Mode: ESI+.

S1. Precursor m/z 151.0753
123.081|100%; 105.070|97% [C8H9+ loss of CH2O2]; 95.086|70% [C7H11+ loss of C2O2]; 151.076|56% [C9H11O2+ (precursor)]; 117.039|56%; 109.065|55% [C7H9O+ loss of C2H2O]; 133.065|54% [C9H9O+ loss of H2O]; 125.018|47%; 93.070|41% [C7H9+ loss of C2H2O2]; 81.070|34% [C6H9+ loss of C3H2O2]; 95.049|26% [C6H7O+ loss of C3H4O]; 56.965|25%; 91.054|23% [C7H7+ loss of C2H4O2]; 116.013|23%; 67.055|22% [C5H7+ loss of C4H4O2]; 107.086|20% [C8H11+ loss of CO2]; 81.034|19% [C5H5O+ loss of C4H6O]; 79.054|18% [C6H7+ loss of C3H4O2]; 122.019|18%; 128.019|16%; 130.046|15%; 108.033|15%
Best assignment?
Composition C9H11O2+; not identified further. RT 70 s.

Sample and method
Source: Homo sapiens
Mass spectrometer: Q Exactive
Clinical group: healthy
Material: anal region
Extract: ethanol-water (9:1)
Method: C18 positive ESI, Q Exactive
Dataset: Amerindians UrbanizationGradient
